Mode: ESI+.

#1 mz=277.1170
strong (>30%): 185.1073 [C12H13N2+ (C2H4O4 lost)] 231.1127 [C13H15N2O2+ (CH2O2 lost)] 277.1176 [C14H17N2O4+ (precursor)]
medium (5-30%): 168.0807 [C12H10N+]
weak (<5%): 91.0543 120.0807 [C8H10N+] 131.0492 217.0376 232.1153 259.0749 259.1073
Interpretation: Likely formula C14H16N2O4 ([M+H]+, ion C14H17N2O4+). Likely class: Carboxylic acids and derivatives. It comes off at 99 s.
Candidates for C14H16N2O4 [M+H]+, with the chance of each: N#CCCC(NC(Cc1ccccc1)C(=O)O)C(=O)O (in silico) 0.16; none of these 0.84

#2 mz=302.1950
strong (>30%): 85.0284 [C4H5O2+] 95.0855 [C7H11+] 302.1953 [C15H28NO5+ (precursor)]
medium (5-30%): 60.0811 [C3H10N+] 81.0700 [C6H9+] 123.0804 [C8H11O+] 141.0908 [C8H13O2+] 144.1018 [C7H14NO2+] 211.1445 225.1118 [C12H17O4+ (C3H11NO lost)] 243.1221 [C12H19O5+ (C3H9N lost)]
weak (<5%): 61.0400 103.0388 [C4H7O3+] 147.0442 159.1014 169.1333 172.0425 257.1499
Interpretation: Fragments are those of a acylcarnitine. Mass fits CAR 8:1;O, C15H27NO5, as [M+H]+. It comes off at 101 s.

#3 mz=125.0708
strong (>30%): 97.0760 [C5H9N2+ (CO lost)] 125.0708 [C6H9N2O+ (precursor)]
medium (5-30%): 80.0496 [C5H6N+ (CH3NO lost)] 82.0652 [C5H8N+ (HNCO lost)] 84.0445 [C4H6NO+ (C2H3N lost)] 84.9597 96.0681 108.0443 [C6H6NO+ (NH3 lost)]
weak (<5%): 66.0341 [C4H4N+ (C2H5NO lost)] 79.0543 81.0336 [C5H5O+ (CH4N2 lost)] 84.0808 95.0603 [C5H7N2+ (CH2O lost)] 96.0441 [C5H6NO+ (CH3N lost)] 98.0598 [C5H8NO+ (HCN lost)] 102.9702 107.0603 [C6H7N2+ (H2O lost)] 120.9807
Interpretation: Likely formula C6H8N2O ([M+H]+, ion C6H9N2O+). It comes off at 103 s.

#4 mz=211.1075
strong (>30%): 211.1077 [C10H15N2O3+ (precursor)]
medium (5-30%): 70.0654 [C4H8N+] 86.0601 [C4H8NO+] 114.0549 [C5H8NO2+ (C5H7NO lost)] 123.0916 [C7H11N2+ (C3H4O3 lost)] 165.1022 [C9H13N2O+ (CH2O2 lost)] 168.9461
weak (<5%): 69.0701 [C5H9+] 82.0652 [C5H8N+] 84.0807 [C5H10N+] 95.0491 [C6H7O+] 98.0599 [C5H8NO+] 123.0440 [C7H7O2+ (C3H8N2O lost)] 147.1170 148.1118 150.9355 151.0390 [C8H7O3+ (C2H8N2 lost)] 193.1360
Interpretation: Composition C10H15N2O3+; not identified further. It comes off at 122 s.

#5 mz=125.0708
strong (>30%): 97.0760 [C5H9N2+ (CO lost)] 125.0709 [C6H9N2O+ (precursor)]
medium (5-30%): 80.0496 [C5H6N+ (CH3NO lost)] 82.0651 [C5H8N+ (HNCO lost)] 84.9597 96.0681 108.0443 [C6H6NO+ (NH3 lost)]
weak (<5%): 55.0547 [C4H7+ (C2H2N2O lost)] 79.0544 81.0335 [C5H5O+ (CH4N2 lost)] 81.0699 83.0494 [C5H7O+ (CH2N2 lost)] 84.0444 [C4H6NO+ (C2H3N lost)] 96.0444 [C5H6NO+ (CH3N lost)] 98.0599 [C5H8NO+ (HCN lost)] 102.9705 107.0603 [C6H7N2+ (H2O lost)] 120.9808
Interpretation: Likely formula C6H8N2O ([M+H]+, ion C6H9N2O+). It comes off at 134 s.

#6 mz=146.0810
strong (>30%): 86.0600 [C4H8NO+ (C2H4O2 lost)] 100.0756 [C5H10NO+ (CH2O2 lost)] 146.0810 [C6H12NO3+ (precursor)]
medium (5-30%): 71.0494 [C4H7O+ (C2H5NO2 lost)] 82.0651 [C5H8N+ (CH2O2 + H2O lost)] 84.9598 85.0285 [C4H5O2+ (C2H7NO lost)] 87.0440 [C4H7O2+ (C2H5NO lost)] 91.0542 99.0440 [C5H7O2+ (CH5NO lost)] 100.1119 103.0541 118.0649 127.0388 128.0703 [C6H10NO2+ (H2O lost)]
weak (<5%): 55.0546 [C4H7+ (C2H5NO3 lost)] 81.0335 [C5H5O+ (CH7NO2 lost)] 100.0473
Interpretation: Likely formula C6H11NO3 ([M+H]+, ion C6H12NO3+). It comes off at 148 s.

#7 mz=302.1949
strong (>30%): 81.0700 [C6H9+] 85.0284 [C4H5O2+] 99.0804 [C6H11O+] 302.1954 [C15H28NO5+ (precursor)]
medium (5-30%): 60.0812 [C3H10N+] 61.0400 70.0652 [C4H8N+] 84.0808 [C5H10N+] 86.0965 [C5H12N+] 114.0550 [C5H8NO2+] 116.0704 [C5H10NO2+] 130.0650 [C9H8N+] 144.1017 [C7H14NO2+] 159.0912 170.0601 188.1643 [C10H22NO2+] 243.1225 [C12H19O5+ (C3H9N lost)] 285.1228
Interpretation: CAR 8:1;O, C15H27NO5, [M+H]+; acylcarnitine by its class-specific fragments. It comes off at 153 s.

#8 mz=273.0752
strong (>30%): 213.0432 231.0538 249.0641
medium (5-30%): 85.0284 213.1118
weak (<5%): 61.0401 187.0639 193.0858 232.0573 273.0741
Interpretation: Unassigned. It comes off at 158 s.

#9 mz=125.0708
strong (>30%): 97.0760 [C5H9N2+ (CO lost)] 125.0708 [C6H9N2O+ (precursor)]
medium (5-30%): 80.0496 [C5H6N+ (CH3NO lost)] 84.0445 [C4H6NO+ (C2H3N lost)] 84.9597 96.0681 108.0443 [C6H6NO+ (NH3 lost)]
weak (<5%): 55.0546 [C4H7+ (C2H2N2O lost)] 69.0337 [C4H5O+ (C2H4N2 lost)] 79.0543 81.0336 [C5H5O+ (CH4N2 lost)] 82.0652 [C5H8N+ (HNCO lost)] 83.0491 [C5H7O+ (CH2N2 lost)] 83.0605 [C4H7N2+ (C2H2O lost)] 96.0444 [C5H6NO+ (CH3N lost)] 98.0600 [C5H8NO+ (HCN lost)] 102.9702 107.0603 [C6H7N2+ (H2O lost)]
Interpretation: Likely formula C6H8N2O ([M+H]+, ion C6H9N2O+). It comes off at 166 s.

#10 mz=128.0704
strong (>30%): 55.0547 [C4H7+ (C2H3NO2 lost)] 82.0652 [C5H8N+ (CH2O2 lost)] 83.0492 [C5H7O+ (CH3NO lost)] 86.0601 [C4H8NO+ (C2H2O lost)] 100.0756 [C5H10NO+ (CO lost)] 128.0706 [C6H10NO2+ (precursor)]
medium (5-30%): 57.0452 67.0545 [C5H7+ (CH3NO2 lost)] 69.0338 [C4H5O+ (C2H5NO lost)] 81.0335 [C5H5O+ (CH5NO lost)] 81.0700 83.0603 84.0444 [C4H6NO+ (C2H4O lost)] 84.0808 [C5H10N+ (CO2 lost)] 86.0965 89.9635 110.0600 [C6H8NO+ (H2O lost)] 111.0439 [C6H7O2+ (NH3 lost)]
Interpretation: Composition C6H10NO2+; not identified further. It comes off at 167 s.

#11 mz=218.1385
strong (>30%): 76.0395 [C2H6NO2+] 97.1012 [C7H13+] 125.0960 [C8H13O+ (C2H7NO3 lost)]
medium (5-30%): 55.0547 [C4H7+] 67.0546 [C5H7+] 69.0702 [C5H9+] 81.0700 [C6H9+] 83.0856 [C6H11+] 95.0855 [C7H11+] 107.0853 [C8H11+] 123.0803 [C8H11O+ (C2H9NO3 lost)] 200.1279 [C10H18NO3+ (H2O lost)]
weak (<5%): 79.0544 [C6H7+] 154.1224
Interpretation: Composition C10H20NO4+; not identified further. It comes off at 175 s.

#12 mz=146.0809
strong (>30%): 84.0444 [C4H6NO+ (C2H6O2 lost)] 86.0601 [C4H8NO+ (C2H4O2 lost)] 100.0756 [C5H10NO+ (CH2O2 lost)] 118.0650 130.0499 [C5H8NO3+ (CH4 lost)] 146.0809 [C6H12NO3+ (precursor)]
medium (5-30%): 71.0494 [C4H7O+ (C2H5NO2 lost)] 82.0652 [C5H8N+ (CH2O2 + H2O lost)] 85.0285 [C4H5O2+ (C2H7NO lost)] 87.0440 [C4H7O2+ (C2H5NO lost)] 91.0541 99.0440 [C5H7O2+ (CH5NO lost)] 100.1119 128.0705 [C6H10NO2+ (H2O lost)]
weak (<5%): 83.0493 101.0710 102.0549 [C4H8NO2+ (C2H4O lost)] 119.0683
Interpretation: Likely formula C6H11NO3 ([M+H]+, ion C6H12NO3+). It comes off at 188 s.

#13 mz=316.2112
strong (>30%): 85.0285 [C4H5O2+] 155.1066 [C9H15O2+] 170.0600 316.2115 [C16H30NO5+ (precursor)]
medium (5-30%): 60.0812 [C3H10N+] 81.0700 [C6H9+] 95.0855 [C7H11+] 99.0804 [C6H11O+] 109.1011 [C8H13+] 119.0854 [C9H11+] 130.0499 [C5H8NO3+] 137.0961 [C9H13O+] 144.1017 [C7H14NO2+] 173.1172 [C9H17O3+] 257.1379 [C13H21O5+ (C3H9N lost)]
weak (<5%): 93.0698 [C7H9+] 147.0763 149.0597 [C9H9O2+]
Interpretation: Lipid: CAR 9:1;O (C16H29NO5, [M+H]+). It comes off at 195 s.

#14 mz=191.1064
strong (>30%): 91.0542 [C7H7+] 107.0491 [C7H7O+ (C5H8O lost)] 131.0855 [C10H11+ (C2H4O2 lost)] 145.1012 [C11H13+ (CH2O2 lost)] 173.0959 [C12H13O+ (H2O lost)] 191.1065 [C12H15O2+ (precursor)]
medium (5-30%): 67.0546 [C5H7+] 79.0543 [C6H7+] 93.0699 [C7H9+ (C5H6O2 lost)] 95.0491 [C6H7O+ (C6H8O lost)] 97.0648 [C6H9O+ (C6H6O lost)] 105.0699 [C8H9+ (C4H6O2 lost)] 117.0698 [C9H9+ (C3H6O2 lost)] 119.0853 [C9H11+ (C3H4O2 lost)] 121.1009 [C9H13+ (C3H2O2 lost)] 147.0802 [C10H11O+ (C2H4O lost)] 155.0856 [C12H11+ (2 H2O lost)] 163.1117 [C11H15O+ (CO lost)]
Interpretation: Composition C12H15O2+; not identified further. It comes off at 203 s.

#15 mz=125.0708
strong (>30%): 97.0760 [C5H9N2+ (CO lost)] 125.0709 [C6H9N2O+ (precursor)]
medium (5-30%): 80.0497 [C5H6N+ (CH3NO lost)] 82.0652 [C5H8N+ (HNCO lost)] 84.0444 [C4H6NO+ (C2H3N lost)] 84.9597 96.0681 108.0443 [C6H6NO+ (NH3 lost)]
weak (<5%): 55.0546 [C4H7+ (C2H2N2O lost)] 79.0544 81.0338 [C5H5O+ (CH4N2 lost)] 83.0492 [C5H7O+ (CH2N2 lost)] 83.0604 [C4H7N2+ (C2H2O lost)] 95.0603 [C5H7N2+ (CH2O lost)] 96.0443 [C5H6NO+ (CH3N lost)] 98.0602 [C5H8NO+ (HCN lost)] 102.9701 107.0602 [C6H7N2+ (H2O lost)]
Interpretation: Likely formula C6H8N2O ([M+H]+, ion C6H9N2O+). It comes off at 211 s.

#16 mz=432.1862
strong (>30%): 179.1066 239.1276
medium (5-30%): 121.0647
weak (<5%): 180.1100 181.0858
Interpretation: No annotation. It comes off at 215 s.

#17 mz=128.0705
strong (>30%): 82.0652 [C5H8N+ (CH2O2 lost)] 86.0601 [C4H8NO+ (C2H2O lost)] 100.0756 [C5H10NO+ (CO lost)] 128.0706 [C6H10NO2+ (precursor)]
medium (5-30%): 55.0547 [C4H7+ (C2H3NO2 lost)] 57.0453 61.0401 81.0337 [C5H5O+ (CH5NO lost)] 81.0700 83.0493 [C5H7O+ (CH3NO lost)] 83.0605 84.0445 [C4H6NO+ (C2H4O lost)] 84.0808 [C5H10N+ (CO2 lost)] 86.0965 89.9637 110.0602 [C6H8NO+ (H2O lost)] 110.0965 111.0439 [C6H7O2+ (NH3 lost)]
Interpretation: Composition C6H10NO2+; not identified further. It comes off at 223 s.

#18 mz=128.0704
strong (>30%): 82.0652 [C5H8N+ (CH2O2 lost)] 84.0808 [C5H10N+ (CO2 lost)] 86.0600 [C4H8NO+ (C2H2O lost)] 128.0704 [C6H10NO2+ (precursor)]
medium (5-30%): 55.0547 [C4H7+ (C2H3NO2 lost)] 57.0452 61.0400 69.0337 [C4H5O+ (C2H5NO lost)] 81.0448 83.0491 [C5H7O+ (CH3NO lost)] 83.0604 84.0444 [C4H6NO+ (C2H4O lost)] 86.0964 89.9637 100.0757 [C5H10NO+ (CO lost)] 110.0599 [C6H8NO+ (H2O lost)] 110.0962 111.0438 [C6H7O2+ (NH3 lost)]
Interpretation: Composition C6H10NO2+; not identified further. It comes off at 285 s.

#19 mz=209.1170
strong (>30%): 139.0388 [C7H7O3+ (C5H10 lost)] 153.0546 [C8H9O3+ (C4H8 lost)] 209.1171 [C12H17O3+ (precursor)]
medium (5-30%): 57.0703 [C4H9+] 84.9597 135.0439 [C8H7O2+ (C4H10O lost)]
weak (<5%): 69.0701 85.0648 102.9703 107.0492 107.0853 121.0283 [C7H5O2+ (C5H12O lost)] 143.9968 149.0960 [C10H13O+ (C2H4O2 lost)] 154.0576 163.1117 [C11H15O+ (CH2O2 lost)] 167.0563 191.1057 [C12H15O2+ (H2O lost)]
Interpretation: Composition C12H17O3+; not identified further. It comes off at 310 s.

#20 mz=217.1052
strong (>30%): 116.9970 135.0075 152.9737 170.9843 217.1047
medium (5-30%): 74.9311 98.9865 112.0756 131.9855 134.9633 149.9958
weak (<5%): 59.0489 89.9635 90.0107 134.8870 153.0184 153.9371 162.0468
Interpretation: No confident match or formula. It comes off at 321 s.

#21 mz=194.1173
strong (>30%): 135.0439 [C8H7O2+ (C3H9N lost)] 194.1174 [C11H16NO2+ (precursor)]
medium (5-30%): 58.0655 [C3H8N+] 98.9864 116.9970 135.0075 152.9738 153.0656 170.9434 170.9846
weak (<5%): 89.0598 105.0334 111.9682 152.9326 159.0191 177.0296
Interpretation: Composition C11H16NO2+; not identified further. It comes off at 322 s.

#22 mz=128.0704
strong (>30%): 82.0651 [C5H8N+ (CH2O2 lost)] 84.0807 [C5H10N+ (CO2 lost)] 86.0601 [C4H8NO+ (C2H2O lost)] 89.9636 128.0706 [C6H10NO2+ (precursor)]
medium (5-30%): 55.0547 [C4H7+ (C2H3NO2 lost)] 57.0452 59.0609 61.0400 69.0338 [C4H5O+ (C2H5NO lost)] 83.0606 84.0443 [C4H6NO+ (C2H4O lost)] 85.0397 87.9684 100.0755 [C5H10NO+ (CO lost)] 107.9743 110.0600 [C6H8NO+ (H2O lost)] 111.0441 [C6H7O2+ (NH3 lost)]
Interpretation: Composition C6H10NO2+; not identified further. It comes off at 323 s.

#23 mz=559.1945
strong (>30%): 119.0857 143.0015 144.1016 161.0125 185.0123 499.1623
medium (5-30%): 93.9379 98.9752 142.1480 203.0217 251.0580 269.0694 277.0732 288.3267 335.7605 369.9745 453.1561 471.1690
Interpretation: Unknown. It comes off at 330 s.

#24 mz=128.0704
strong (>30%): 61.0400 82.0652 [C5H8N+ (CH2O2 lost)] 84.0443 [C4H6NO+ (C2H4O lost)] 84.0808 [C5H10N+ (CO2 lost)] 86.0601 [C4H8NO+ (C2H2O lost)] 89.9637 100.0756 [C5H10NO+ (CO lost)] 110.0599 [C6H8NO+ (H2O lost)] 128.0704 [C6H10NO2+ (precursor)]
medium (5-30%): 55.0547 [C4H7+ (C2H3NO2 lost)] 57.0451 58.0656 [C3H8N+ (C3H2O2 lost)] 59.0608 69.0338 [C4H5O+ (C2H5NO lost)] 83.0605 85.0396 86.0963 107.9742
Interpretation: Composition C6H10NO2+; not identified further. It comes off at 361 s.

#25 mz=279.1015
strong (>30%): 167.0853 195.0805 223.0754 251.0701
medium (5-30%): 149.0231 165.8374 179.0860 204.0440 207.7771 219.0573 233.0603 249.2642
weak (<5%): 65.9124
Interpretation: Unassigned. It comes off at 371 s.

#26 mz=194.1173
strong (>30%): 135.0439 [C8H7O2+ (C3H9N lost)] 194.1173 [C11H16NO2+ (precursor)]
medium (5-30%): 58.0655 [C3H8N+] 111.9682 116.9969 135.0078 152.9338 153.0658 170.9443
weak (<5%): 91.9640 98.9864 107.0488 [C7H7O+ (C4H9NO lost)] 112.9668 129.9787 149.0595 [C9H9O2+ (C2H7N lost)] 152.9736 170.9843 188.9559
Interpretation: Composition C11H16NO2+; not identified further. It comes off at 413 s.

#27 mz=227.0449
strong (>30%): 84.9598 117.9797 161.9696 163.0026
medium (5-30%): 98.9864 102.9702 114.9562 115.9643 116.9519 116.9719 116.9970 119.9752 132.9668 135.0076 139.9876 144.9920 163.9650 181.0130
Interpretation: No confident match or formula. It comes off at 437 s.

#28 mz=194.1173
strong (>30%): 135.0440 [C8H7O2+ (C3H9N lost)] 194.1173 [C11H16NO2+ (precursor)]
medium (5-30%): 58.0656 [C3H8N+] 91.9640 111.9682 112.9666 135.0085 152.9345 153.0659 170.9449
weak (<5%): 107.0490 [C7H7O+ (C4H9NO lost)] 129.9784 130.9769 188.9568
Interpretation: Composition C11H16NO2+; not identified further. It comes off at 443 s.

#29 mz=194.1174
strong (>30%): 135.0440 [C8H7O2+ (C3H9N lost)] 194.1172 [C11H16NO2+ (precursor)]
medium (5-30%): 58.0655 [C3H8N+] 91.9640 112.9667 152.9356 153.0660 170.9451
weak (<5%): 107.0489 [C7H7O+ (C4H9NO lost)] 111.9680 129.9787 130.9772
Interpretation: Composition C11H16NO2+; not identified further. It comes off at 473 s.

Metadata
Sample origin: Homo sapiens
Mass spectrometer: Q Exactive
This injection: material: urine; method: C18 RP-UHPLC, positive mode, Q Exactive
Project: IIN - Seed Urine Data
Accession: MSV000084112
